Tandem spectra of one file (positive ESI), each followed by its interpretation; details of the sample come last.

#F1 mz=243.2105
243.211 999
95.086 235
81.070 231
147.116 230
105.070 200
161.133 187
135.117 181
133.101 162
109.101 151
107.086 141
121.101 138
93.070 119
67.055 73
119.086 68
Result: The ion is C18H27+. Estimated probability 1.00. RT 245 s.
Peak assignments: 67.055 C5H7+ | 81.070 C6H9+ | 93.070 C7H9+ | 95.086 C7H11+ | 105.070 C8H9+ | 107.086 C8H11+ | 109.101 C8H13+ | 119.086 C9H11+ | 121.101 C9H13+ | 133.101 C10H13+ | 135.117 C10H15+ | 147.116 C11H15+ | 161.133 C12H17+ | 243.211 C18H27+ precursor

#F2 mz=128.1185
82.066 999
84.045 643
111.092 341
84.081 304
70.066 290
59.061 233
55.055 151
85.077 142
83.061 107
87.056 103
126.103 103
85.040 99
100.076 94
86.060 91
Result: The ion is C6H14N3+. Estimated probability 0.99. RT 265 s.
Peak assignments: 55.055 C4H7+ | 59.061 C2H7N2+ | 70.066 C4H8N+ | 82.066 C5H8N+ | 83.061 C4H7N2+ | 84.081 C5H10N+ | 85.077 C4H9N2+ | 111.092 C6H11N2+

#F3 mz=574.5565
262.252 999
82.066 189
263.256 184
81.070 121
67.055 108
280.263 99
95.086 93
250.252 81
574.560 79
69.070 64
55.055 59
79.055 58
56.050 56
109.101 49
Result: The ion is C38H72NO2+. Estimated probability 1.00. RT 274 s.
Peak assignments: 55.055 C4H7+ | 56.050 C3H6N+ | 67.055 C5H7+ | 69.070 C5H9+ | 79.055 C6H7+ | 81.070 C6H9+ | 82.066 C5H8N+ | 95.086 C7H11+ | 109.101 C8H13+ | 250.252 C17H32N+ | 262.252 C18H32N+ | 280.263 C18H34NO+ | 574.560 C38H72NO2+ precursor

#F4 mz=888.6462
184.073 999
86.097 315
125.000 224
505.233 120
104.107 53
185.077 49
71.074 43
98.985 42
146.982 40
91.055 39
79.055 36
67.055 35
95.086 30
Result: Lipid PC 44:7 (C52H90NO8P, [M+H]+); chains and positions are not fixed. Estimated probability 0.95. RT 279 s.
Peak assignments: 86.097 C5H12N+ | 98.985 H4O4P+ | 104.107 C5H14NO+ | 125.000 C2H6O4P+ | 184.073 C5H15NO4P+

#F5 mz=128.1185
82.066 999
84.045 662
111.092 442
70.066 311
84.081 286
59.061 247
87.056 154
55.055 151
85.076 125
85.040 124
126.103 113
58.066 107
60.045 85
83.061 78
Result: The ion is C6H14N3+. Estimated probability 0.99. RT 285 s.
Peak assignments: 55.055 C4H7+ | 58.066 C3H8N+ | 59.061 C2H7N2+ | 70.066 C4H8N+ | 82.066 C5H8N+ | 83.061 C4H7N2+ | 84.081 C5H10N+ | 85.076 C4H9N2+ | 111.092 C6H11N2+

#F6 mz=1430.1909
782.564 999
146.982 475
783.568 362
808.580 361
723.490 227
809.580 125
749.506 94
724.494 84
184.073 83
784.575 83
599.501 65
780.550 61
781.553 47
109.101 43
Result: No confident match or formula. RT 316 s.

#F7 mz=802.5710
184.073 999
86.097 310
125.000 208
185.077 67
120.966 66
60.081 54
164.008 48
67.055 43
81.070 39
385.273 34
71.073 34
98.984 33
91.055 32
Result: Level 4: C47H81NO7P+. RT 319 s.
Peak assignments: 60.081 C3H10N+ | 67.055 C5H7+ | 86.097 C5H12N+ | 125.000 C2H6O4P+ | 184.073 C5H15NO4P+

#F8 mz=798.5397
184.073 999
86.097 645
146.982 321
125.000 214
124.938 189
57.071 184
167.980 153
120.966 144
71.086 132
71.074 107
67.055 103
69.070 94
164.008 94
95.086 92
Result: The ion is C45H78NNaO7P+. Another ion of the same compound would help confirm this. Estimated probability 0.90. RT 335 s.
Peak assignments: 57.071 C4H9+ | 67.055 C5H7+ | 69.070 C5H9+ | 71.086 C5H11+ | 86.097 C5H12N+ | 95.086 C7H11+ | 146.982 C2H5NaO4P+ | 164.008 C2H8NNaO4P+

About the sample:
Species: Mus musculus
MS platform: Q Exactive Plus
Health: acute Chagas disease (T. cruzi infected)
Treatment: vehicle
Material: large intestine tissue
Time: 10 days of treatment
Intestine segment position: A
Dataset: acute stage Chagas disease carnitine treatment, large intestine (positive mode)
